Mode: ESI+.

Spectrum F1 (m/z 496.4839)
strong (>30%): 170.1539 [C10H20NO+] 496.4836 [C30H62N3O2+ (precursor)]
medium (5-30%): 184.1696 [C11H22NO+] 198.1125 310.3104 [C20H40NO+ (C10H22N2O lost)]
weak (<5%): 113.0961 [C7H13O+] 171.1574
-> Ion C30H62N3O2+, likely [M+H]+ of C30H61N3O2; structure open. Likely class: Fatty Acyls. Observed at 7.4 min.
Candidates for C30H61N3O2 [M+H]+, with the chance of each: CCCCCCCCCCCCCCCC(=O)NCCCCNCCCNC(=O)CCCCCC (in silico), p=0.11; other, p=0.89

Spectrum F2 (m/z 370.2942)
strong (>30%): 71.0856 [C5H11+] 121.0648 [C8H9O+] 165.0911 [C10H13O2+] 227.1278 [C12H19O4+ (C9H21N lost)]
medium (5-30%): 57.0702 [C4H9+] 62.0603 81.0700 [C6H9+] 85.1012 [C6H13+] 89.0597 93.0699 [C7H9+] 95.0856 [C7H11+] 101.0597 [C5H9O2+] 111.0441 [C6H7O2+] 123.1168 [C9H15+] 129.0547 [C6H9O3+] 133.0861 139.0753 [C8H11O2+] 143.0943 147.0652 [C6H11O4+] 228.1317
weak (<5%): 289.1796 302.8965
-> Ion formula C21H40NO4+; adduct and structure open. Likely class: Phenol ethers. Observed at 7.1 min.

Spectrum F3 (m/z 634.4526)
strong (>30%): 71.0856 [C5H11+ (piece *CCCCC)] 89.0597 [C4H9O2+ (piece *CCOCCO)] 133.0860 [C6H13O3+ (piece *CCOCCOCCO)]
medium (5-30%): 57.0702 [C4H9+ (piece *CCCC)] 85.1012 [C6H13+ (piece *CCCCCC)] 87.0441 [C4H7O2+] 121.0648 [C8H9O+] 131.0704 [C6H11O3+] 147.0805 [C10H11O+] 165.0910 [C10H13O2+] 177.1122 [C8H17O4+ (piece *CCOCCOCCOCCO)] 209.1172 [C12H17O3+] 247.2057 [C17H27O+ (piece *CCOc1ccc(CCCCCCCCC)cc1)] 291.2318 [C19H31O2+ (piece *CCOCCOc1ccc(CCCCCCCCC)cc1)] 335.2580 [C21H35O3+ (piece *CCOCCOCCOc1ccc(CCCCCCCCC)cc1)] 617.4254 [C33H61O10+ (NH3 lost)] 634.4533 [C33H64NO10+ (precursor)]
weak (<5%): 130.0863 149.0961 [C10H13O+] 221.1378 [C10H21O5+ (piece *CCOCCOCCOCCOCCO)] 491.2852 [C24H43O10+ (piece *c1ccc(OCCOCCOCCOCCOCCOCCOCCOCCOCCO)cc1)]
-> Putatively Nonoxynol-9 (C33H60O10, [M+NH4]+): CCCCCCCCCc1ccc(OCCOCCOCCOCCOCCOCCOCCOCCOCCO)cc1. (Phenol ethers). Observed at 7.0 min.

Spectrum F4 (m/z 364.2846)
strong (>30%): 304.2633 [C20H34NO+ (C2H4O2 lost)]
medium (5-30%): 62.0603 [C2H8NO+] 81.0699 [C6H9+] 87.0441 [C4H7O2+] 95.0855 [C7H11+] 104.0706 [C4H10NO2+] 168.1019 [C9H14NO2+ (C13H24O lost)] 198.1125 [C10H16NO3+ (C12H22 lost)] 305.2671 322.2739 [C20H36NO2+ (C2H2O lost)]
weak (<5%): 67.0544 [C5H7+] 86.0600 [C4H8NO+]
-> Ion formula C22H38NO3+; adduct and structure open. Observed at 7.4 min.
Candidates for C22H37NO3 [M+H]+, with the chance of each: CCC=CCC=CCC=CCCCCCCCC(=O)NCCOC(C)=O (in silico), p=0.10; other, p=0.90

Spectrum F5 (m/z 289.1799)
strong (>30%): 135.1169 [C10H15+ (C8H10O3 lost)] 139.0391 [C7H7O3+ (C11H18 lost)] 179.0704 [C10H11O3+ (C8H14 lost)] 289.1798 [C18H25O3+ (precursor)]
medium (5-30%): 67.0544 [C5H7+] 69.0701 [C5H9+] 79.0543 [C6H7+] 81.0699 [C6H9+] 83.0492 [C5H7O+] 93.0699 [C7H9+ (C11H16O3 lost)] 107.0856 [C8H11+ (C10H14O3 lost)] 119.0493 [C8H7O+ (C10H18O2 lost)] 123.0805 [C8H11O+ (C10H14O2 lost)] 141.0547 [C7H9O3+ (C11H16 lost)] 151.0754 [C9H11O2+ (C9H14O lost)] 155.0704 [C8H11O3+ (C10H14 lost)] 167.0704 [C9H11O3+ (C9H14 lost)] 180.0780 193.0862 [C11H13O3+ (C7H12 lost)] 195.1017 [C11H15O3+ (C7H10 lost)] 207.1015 [C12H15O3+ (C6H10 lost)] 221.1172 [C13H17O3+ (C5H8 lost)]
-> Ion formula C18H25O3+; adduct and structure open. Observed at 7.2 min.

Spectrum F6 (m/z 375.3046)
strong (>30%): 69.0700 [C5H9+] 375.3036 [C28H39+ (precursor)]
medium (5-30%): 57.0702 [C4H9+] 83.0855 [C6H11+] 157.1013 [C12H13+] 209.1326 [C16H17+ (C12H22 lost)] 223.1482 [C17H19+ (C11H20 lost)] 235.1481 [C18H19+ (C10H20 lost)] 249.1638 [C19H21+ (C9H18 lost)] 250.1709 [C19H22+•] 251.1792 [C19H23+ (C9H16 lost)]
weak (<5%): 55.0546 [C4H7+] 81.0699 [C6H9+] 95.0856 [C7H11+] 109.1012 [C8H13+] 195.1171 [C15H15+ (C13H24 lost)] 197.1326 [C15H17+ (C13H22 lost)] 211.1481 [C16H19+ (C12H20 lost)] 221.1326 [C17H17+ (C11H22 lost)] 234.1400 291.2105 [C22H27+ (C6H12 lost)] 305.2268 [C23H29+ (C5H10 lost)]
-> Ion formula C28H39+; adduct and structure open. Observed at 7.1 min.

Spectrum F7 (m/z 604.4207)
strong (>30%): 60.0446 [C2H6NO+] 604.4205 [C35H58NO7+ (precursor)]
medium (5-30%): 282.2791 [C18H36NO+] 300.2895 [C18H38NO2+] 586.4094 [C35H56NO6+ (H2O lost)]
weak (<5%): 264.2685 [C18H34N+] 265.2520 [C18H33O+] 328.2844 [C19H38NO3+]
-> Best ion formula, uncertain: C35H58NO7+. Observed at 7.4 min.

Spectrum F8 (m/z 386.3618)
strong (>30%): 60.0447 [C2H6NO+] 130.1228 [C7H16NO+] 214.1076 282.2790 [C18H36NO+ (C5H12O2 lost)] 300.2895 [C18H38NO2+ (C5H10O lost)] 386.3617 [C23H48NO3+ (precursor)]
medium (5-30%): 74.0601 [C3H8NO+] 81.0699 [C6H9+] 95.0856 [C7H11+] 105.0698 [C8H9+] 107.0854 [C8H11+] 109.1013 [C8H13+] 145.1015 [C11H13+] 170.1175 [C9H16NO2+] 173.1323 [C13H17+] 187.1483 [C14H19+ (C9H29NO3 lost)] 196.0970 196.1339 201.1636 [C15H21+ (C8H27NO3 lost)] 324.3259 [C21H42NO+ (C2H6O2 lost)] 345.2416 368.2576
-> Ion formula C23H48NO3+; adduct and structure open. Observed at 7.4 min.

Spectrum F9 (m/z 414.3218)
strong (>30%): 71.0856 [C5H11+] 89.0597 121.0648 [C8H9O+] 165.0911 [C10H13O2+] 271.1542 [C14H23O5+ (C9H21N lost)]
medium (5-30%): 57.0702 [C4H9+] 58.0654 69.0701 [C5H9+] 85.1012 [C6H13+] 93.0700 [C7H9+] 119.0857 [C9H11+] 133.0861 161.1326 [C12H17+] 177.1125 209.1171 [C12H17O3+] 214.1074 [C10H16NO4+] 271.2028 272.1581 272.2081 312.1706 378.2089 397.2948 [C23H41O5+ (NH3 lost)]
-> Ion formula C23H44NO5+; adduct and structure open. Observed at 7.1 min.

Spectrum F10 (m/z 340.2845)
strong (>30%): 340.2845 [C20H38NO3+ (precursor)]
medium (5-30%): 60.0447 [C2H6NO+] 69.0700 [C5H9+] 81.0699 [C6H9+] 83.0855 [C6H11+] 95.0856 [C7H11+] 97.1012 [C7H13+] 142.1590 [C9H20N+ (C11H18O3 lost)] 263.2370 [C18H31O+ (C2H7NO2 lost)] 280.2636 [C18H34NO+ (C2H4O2 lost)] 298.2740 [C18H36NO2+ (C2H2O lost)]
weak (<5%): 55.0546 [C4H7+] 57.0702 [C4H9+] 67.0544 [C5H7+] 109.1012 [C8H13+] 111.1169 [C8H15+] 133.1013 [C10H13+] 147.1168 [C11H15+ (C9H23NO3 lost)] 154.1226 [C9H16NO+ (C11H22O2 lost)] 172.1333 [C9H18NO2+ (C11H20O lost)] 245.2263 [C18H29+ (C2H9NO3 lost)] 322.2740 [C20H36NO2+ (H2O lost)]
-> Ion C20H38NO3+, likely [M+H]+ of C20H37NO3; structure open. Observed at 7.4 min.

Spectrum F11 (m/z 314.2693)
strong (>30%): 254.2479 [C16H32NO+ (C2H4O2 lost)]
medium (5-30%): 57.0702 [C4H9+] 62.0603 [C2H8NO+] 69.0700 [C5H9+] 81.0699 [C6H9+] 95.0855 [C7H11+] 104.0707 [C4H10NO2+] 149.0598 161.0962 [C11H13O+ (C7H23NO2 lost)] 255.2517 270.1486 272.2585 [C16H34NO2+ (C2H2O lost)] 273.0757 295.2050
weak (<5%): 71.0856 [C5H11+] 107.0856 [C8H11+] 109.1012 [C8H13+] 189.1639 201.1638 [C15H21+ (C3H15NO3 lost)] 237.2212 [C16H29O+ (C2H7NO2 lost)] 255.2312 [C16H31O2+ (C2H5NO lost)] 296.2081
-> Ion C18H36NO3+, likely [M+H]+ of C18H35NO3; structure open. Observed at 7.4 min.

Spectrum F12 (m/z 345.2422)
strong (>30%): 95.0492 [C6H7O+] 109.1013 [C8H13+] 121.1013 [C9H13+] 123.0441 [C7H7O2+] 135.1170 [C10H15+] 155.0704 [C8H11O3+ (C14H22 lost)] 189.1639 [C14H21+ (C8H12O3 lost)] 191.1796 [C14H23+ (C8H10O3 lost)] 295.2057 [C21H27O+ (CH6O2 lost)] 345.2425 [C22H33O3+ (precursor)]
medium (5-30%): 60.0447 67.0544 [C5H7+] 81.0700 [C6H9+] 93.0699 [C7H9+] 95.0856 [C7H11+] 107.0857 [C8H11+] 125.0599 [C7H9O2+] 149.1326 [C11H17+ (C11H16O3 lost)] 231.1382 [C15H19O2+ (C7H14O lost)] 313.2163 [C21H29O2+ (CH4O lost)] 326.3053 327.2318 [C22H31O2+ (H2O lost)]
-> Ion formula C22H33O3+; adduct and structure open. Likely class: Prenol lipids. Observed at 7.2 min.

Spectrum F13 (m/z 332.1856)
strong (>30%): 152.0343 [C7H6NO3+ (C12H20O lost)] 163.1482 [C12H19+ (C7H7NO4 lost)] 188.0554 304.1907 [C18H26NO3+ (CO lost)] 332.1857 [C19H26NO4+ (precursor)]
medium (5-30%): 81.0700 [C6H9+] 84.0444 [C4H6NO+] 102.0550 [C4H8NO2+] 107.0856 [C8H11+] 109.1012 [C8H13+] 133.1013 [C10H13+ (C9H13NO4 lost)] 135.1169 [C10H15+ (C9H11NO4 lost)] 144.0656 [C6H10NO3+ (C13H16O lost)] 147.1169 [C11H15+ (C8H11NO4 lost)] 149.1326 [C11H17+ (C8H9NO4 lost)] 156.0655 [C7H10NO3+ (C12H16O lost)] 161.1325 [C12H17+ (C7H9NO4 lost)] 170.0448 [C7H8NO4+ (C12H18 lost)] 189.1275 [C13H17O+ (C6H9NO3 lost)] 270.1488 [C17H20NO2+ (C2H6O2 lost)] 288.1598 [C17H22NO3+ (C2H4O lost)] 314.1755 [C19H24NO3+ (H2O lost)]
-> Ion formula C19H26NO4+; adduct and structure open. Observed at 7.3 min.

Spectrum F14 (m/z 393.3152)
strong (>30%): 69.0700 [C5H9+] 83.0855 [C6H11+] 249.1638 [C19H21+ (C9H20O lost)] 375.3044 [C28H39+ (H2O lost)] 393.3152 [C28H41O+ (precursor)]
medium (5-30%): 57.0702 [C4H9+] 81.0699 [C6H9+] 95.0856 [C7H11+] 109.1012 [C8H13+] 125.1326 [C9H17+] 149.0233 157.1013 [C12H13+] 175.1118 [C12H15O+] 209.1326 [C16H17+ (C12H24O lost)] 223.1480 [C17H19+ (C11H22O lost)] 235.1481 [C18H19+ (C10H22O lost)] 250.1705 251.1794 [C19H23+ (C9H18O lost)] 267.1744 [C19H23O+ (C9H18 lost)] 291.2106 [C22H27+ (C6H14O lost)] 352.1638 376.3080
-> Ion formula C28H41O+; adduct and structure open. Likely class: Steroids and steroid derivatives. Observed at 7.1 min.

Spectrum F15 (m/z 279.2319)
strong (>30%): 67.0544 [C5H7+] 81.0699 [C6H9+ (C12H22O2 lost)] 95.0856 [C7H11+ (C11H20O2 lost)] 109.1012 [C8H13+ (C10H18O2 lost)] 123.1169 [C9H15+ (C9H16O2 lost)] 279.2317 [C18H31O2+ (precursor)]
medium (5-30%): 69.0700 [C5H9+] 71.0856 [C5H11+] 79.0543 [C6H7+] 83.0855 [C6H11+ (C12H20O2 lost)] 93.0699 [C7H9+ (C11H22O2 lost)] 99.0805 [C6H11O+ (C12H20O lost)] 107.0856 [C8H11+ (C10H20O2 lost)] 121.1012 [C9H13+ (C9H18O2 lost)] 135.1169 [C10H15+ (C8H16O2 lost)] 137.1326 [C10H17+ (C8H14O2 lost)] 147.1169 [C11H15+ (C7H16O2 lost)] 149.0234 149.1325 [C11H17+ (C7H14O2 lost)] 173.1326 261.1486 261.2214 [C18H29O+ (H2O lost)]
-> Ion formula C18H31O2+; adduct and structure open. Likely class: Fatty Acyls. Observed at 7.3 min.

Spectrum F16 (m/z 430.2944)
strong (>30%): 170.1176 [C9H16NO2+] 214.1075 [C10H16NO4+] 271.2058 412.2847 [C26H38NO3+ (H2O lost)]
medium (5-30%): 95.0855 [C7H11+] 97.0649 [C6H9O+] 109.0648 161.1325 [C12H17+] 163.1481 [C12H19+] 182.1176 [C10H16NO2+] 196.0966 [C10H14NO3+] 196.1333 [C11H18NO2+] 213.1638 [C16H21+] 215.1109 225.1640 [C17H21+] 253.1955 316.2269 [C20H30NO2+ (C6H10O2 lost)] 340.2269 [C22H30NO2+ (C4H10O2 lost)] 358.2378 [C22H32NO3+ (C4H8O lost)] 388.2845 [C24H38NO3+ (C2H2O lost)] 394.2741 [C26H36NO2+ (2 H2O lost)] 413.2916
-> C26H39NO4, [M+H]+: CCC(C)c1c(O)c(C(=O)C2C3C(C)CC(C)CC3C=CC2C2(C)OC2C)c(O)n1C or an isomer (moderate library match). Observed at 7.3 min.

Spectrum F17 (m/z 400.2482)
strong (>30%): 196.0970 [C10H14NO3+] 201.1640 [C15H21+ (C9H13NO4 lost)] 400.2478 [C24H34NO4+ (precursor)]
medium (5-30%): 79.0543 [C6H7+] 81.0700 [C6H9+] 84.0444 [C4H6NO+] 93.0700 [C7H9+] 95.0856 [C7H11+] 105.0700 [C8H9+] 107.0856 [C8H11+] 109.1013 [C8H13+] 119.0857 [C9H11+] 121.1012 [C9H13+] 133.1013 [C10H13+] 145.1013 [C11H13+] 152.0342 [C7H6NO3+] 159.1168 [C12H15+] 178.0863 [C10H12NO2+] 188.0556 202.1674 229.1947 382.2368 [C24H32NO3+ (H2O lost)]
-> C24H33NO4, [M+H]+: Altersetin or an isomer (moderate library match). CC=CC=CC1C=CC2CC(C)CCC2C1(C)C(O)=C1C(=O)C(C(C)O)N=C1O Alternative with the same formula: CC=CC=CC1C=CC2CC(C)CCC2C1(C)C(=O)c1c(O)[nH]c(C(C)O)c1O. Compound class: Pyrrolines. Observed at 7.1 min.

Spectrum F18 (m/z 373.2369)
strong (>30%): 181.0495 [C9H9O4+ (C14H24 lost)] 373.2366 [C23H33O4+ (precursor)]
medium (5-30%): 69.0700 [C5H9+] 81.0699 [C6H9+] 95.0855 [C7H11+] 97.1012 [C7H13+] 109.1012 [C8H13+] 123.1168 [C9H15+] 135.1168 [C10H15+] 137.0598 [C8H9O2+] 137.1325 [C10H17+] 149.1325 [C11H17+] 182.0530 191.1795 [C14H23+ (C9H10O4 lost)] 195.0652 [C10H11O4+ (C13H22 lost)] 196.0968 205.1951 [C15H25+ (C8H8O4 lost)] 209.0809 [C11H13O4+ (C12H20 lost)]
weak (<5%): 107.0855 [C8H11+] 121.1012 [C9H13+] 207.0652 [C11H11O4+ (C12H22 lost)] 223.0964 [C12H15O4+ (C11H18 lost)]
-> Ion formula C23H33O4+; adduct and structure open. Observed at 7.4 min.

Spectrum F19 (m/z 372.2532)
strong (>30%): 178.0864 [C10H12NO2+ (C13H22O lost)] 196.0970 [C10H14NO3+ (C13H20 lost)] 372.2527 [C23H34NO3+ (precursor)]
medium (5-30%): 84.0444 [C4H6NO+] 95.0492 [C6H7O+] 121.0285 [C7H5O2+] 129.0546 [C6H9O3+] 138.0551 [C7H8NO2+] 144.0657 [C6H10NO3+] 147.0653 149.1326 [C11H17+] 150.0914 [C9H12NO+] 152.0707 [C8H10NO2+] 156.0655 [C7H10NO3+] 161.1326 [C12H17+] 175.1482 [C13H19+ (C10H15NO3 lost)] 177.1638 [C13H21+ (C10H13NO3 lost)] 203.1796 [C15H23+ (C8H11NO3 lost)] 210.1126 [C11H16NO3+ (C12H18 lost)] 217.1951 [C16H25+ (C7H9NO3 lost)] 229.1952 [C17H25+ (C6H9NO3 lost)] 354.2425 [C23H32NO2+ (H2O lost)]
-> Ion C23H34NO3+, likely [M+H]+ of C23H33NO3; structure open. Observed at 7.3 min.

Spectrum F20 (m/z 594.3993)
strong (>30%): 135.0805 [C9H11O+] 173.0962 [C12H13O+] 309.2061 [C18H29O4+]
medium (5-30%): 101.0598 [C5H9O2+] 101.0962 [C6H13O+] 119.0704 [C5H11O3+] 175.1118 [C12H15O+] 191.1068 [C12H15O2+] 253.1436 [C14H21O4+] 310.2095
weak (<5%): 175.1330 [C9H19O3+] 235.1329 [C14H19O3+]
-> Ion C33H56NO8+, likely [M+NH4]+ of C33H52O8; structure open. Likely class: Benzene and substituted derivatives. Observed at 7.1 min.
Candidates for C33H52O8 [M+NH4]+, with the chance of each: CCCCOCCOCC(O)COc1ccc(C(C)(C)c2ccc(OCC(O)COCCOCCCC)cc2)cc1 (in silico), p=0.21; other, p=0.79

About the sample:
Organism or sample type: Alternaria
Acquired on: Q Exactive
Preparation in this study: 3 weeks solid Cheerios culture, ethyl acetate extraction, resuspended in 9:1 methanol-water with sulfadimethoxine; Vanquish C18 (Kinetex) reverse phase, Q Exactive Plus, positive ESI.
This injection: material: fungal culture extract; method: C18 reverse phase, positive ESI, Q Exactive; extract: ethyl acetate; time: 3 weeks
Title: Chemical and Genetic Fungal Diversity
Repository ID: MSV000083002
